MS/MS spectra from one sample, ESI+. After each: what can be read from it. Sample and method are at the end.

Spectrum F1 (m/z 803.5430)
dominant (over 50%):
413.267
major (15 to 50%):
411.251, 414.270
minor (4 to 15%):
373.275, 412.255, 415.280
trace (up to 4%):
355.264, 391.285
Ion formula C48H76NaO8+; adduct and structure open. Likely class: Steroids and steroid derivatives. (p = 1.00). RT 15 s.
Peaks: 415.280 C24H40NaO4+; 373.275 C24H37O3+

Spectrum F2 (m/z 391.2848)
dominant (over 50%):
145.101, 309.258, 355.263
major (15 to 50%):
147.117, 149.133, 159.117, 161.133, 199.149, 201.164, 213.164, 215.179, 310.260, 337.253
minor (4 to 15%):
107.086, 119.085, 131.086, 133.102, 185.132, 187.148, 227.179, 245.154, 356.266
Neutral formula C24H38O4 ([M+H]+); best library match 12-Ketolithocholic acid, SMILES CC(CCC(=O)O)C1CCC2C3CCC4CC(O)CCC4(C)C3CC(=O)C12C. RT 16 s.
Peaks: 355.263 C24H35O2+; 337.253 C24H33O+; 309.258 C23H33+; 245.154 C16H21O2+; 227.179 C17H23+; 215.179 C16H23+; 213.164 C16H21+; 201.164 C15H21+; 199.149 C15H19+; 187.148 C14H19+; 185.132 C14H17+; 161.133 C12H17+; 159.117 C12H15+; 149.133 C11H17+; 147.117 C11H15+; 145.101 C11H13+; 133.102 C10H13+; 131.086 C10H11+; 119.085 C9H11+; 107.086 C8H11+

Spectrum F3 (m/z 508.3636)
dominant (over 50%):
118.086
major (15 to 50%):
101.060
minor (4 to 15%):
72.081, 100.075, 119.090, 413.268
Tentative composition C29H50NO6+. (p = 0.86). RT 16 s.
Peaks: 413.268 C26H37O4+; 118.086 C5H12NO2+; 101.060 C5H9O2+; 100.075 C5H10NO+; 72.081 C4H10N+

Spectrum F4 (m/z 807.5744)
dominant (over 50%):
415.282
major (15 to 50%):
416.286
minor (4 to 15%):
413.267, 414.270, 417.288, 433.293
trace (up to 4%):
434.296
Ion formula C48H80NaO8+; adduct and structure open. Likely class: Steroids and steroid derivatives. (p = 1.00). RT 19 s.
Peaks: 433.293 C24H42NaO5+; 415.282 C24H40NaO4+; 413.267 C24H38NaO4+

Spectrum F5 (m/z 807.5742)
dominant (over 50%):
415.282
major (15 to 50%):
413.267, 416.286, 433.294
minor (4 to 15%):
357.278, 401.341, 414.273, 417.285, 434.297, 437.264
Ion formula C48H80NaO8+; adduct and structure open. (p = 1.00). RT 20 s.
Peaks: 437.264 C26H38NaO4+; 415.282 C24H40NaO4+

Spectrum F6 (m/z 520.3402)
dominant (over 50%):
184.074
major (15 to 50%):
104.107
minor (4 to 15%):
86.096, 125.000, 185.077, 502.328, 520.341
Lipid: LPC 18:2 (C26H50NO7P, [M+H]+). RT 368 s.
Peaks: 520.341 C26H51NO7P+ precursor; 502.328 C26H49NO6P+; 184.074 C5H15NO4P+; 125.000 C2H6O4P+; 104.107 C5H14NO+; 86.096 C5H12N+

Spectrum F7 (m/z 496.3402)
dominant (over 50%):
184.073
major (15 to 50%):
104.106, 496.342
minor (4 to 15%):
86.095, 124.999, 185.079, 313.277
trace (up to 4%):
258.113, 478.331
lysophosphatidylcholine; LPC 16:0; C24H50NO7P; [M+H]+. The spectrum gives chain length, not branching or attachment site. RT 379 s.
Peaks: 496.342 C24H51NO7P+ precursor; 184.073 C5H15NO4P+; 124.999 C2H6O4P+; 104.106 C5H14NO+

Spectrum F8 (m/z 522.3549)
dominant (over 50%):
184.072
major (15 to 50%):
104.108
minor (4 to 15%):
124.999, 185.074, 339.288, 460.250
[M+H]+ of LPC 18:1, C26H52NO7P (rule-based lipid annotation). RT 389 s.
Peaks: 184.072 C9H12O4+•; 124.999 C2H6O4P+; 104.108 C5H14NO+

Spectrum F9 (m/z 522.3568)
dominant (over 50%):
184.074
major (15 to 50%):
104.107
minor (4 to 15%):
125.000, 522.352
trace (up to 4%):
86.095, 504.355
lysophosphatidylcholine; LPC 18:1; C26H52NO7P; [M+H]+. RT 394 s.
Peaks: 522.352 C26H53NO7P+ precursor; 184.074 C5H15NO4P+; 125.000 C2H6O4P+; 104.107 C5H14NO+

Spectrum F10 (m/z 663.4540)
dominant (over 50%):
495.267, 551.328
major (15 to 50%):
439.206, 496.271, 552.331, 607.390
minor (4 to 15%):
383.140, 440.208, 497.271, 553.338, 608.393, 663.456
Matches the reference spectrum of Tris(2,4-di-tert-butylphenyl)phosphate. Formula C42H63O4P, ion [M+H]+, structure CC(C)(C)c1ccc(OP(=O)(Oc2ccc(C(C)(C)C)cc2C(C)(C)C)Oc2ccc(C(C)(C)C)cc2C(C)(C)C)c(C(C)(C)C)c1. RT 673 s.
Peaks: 663.456 C42H64O4P+ precursor; 607.390 C38H56O4P+; 551.328 C34H48O4P+; 495.267 C30H40O4P+; 439.206 C26H32O4P+; 383.140 C22H24O4P+

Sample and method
Source: Acinonyx jubatus
MS platform: maXis
Dataset: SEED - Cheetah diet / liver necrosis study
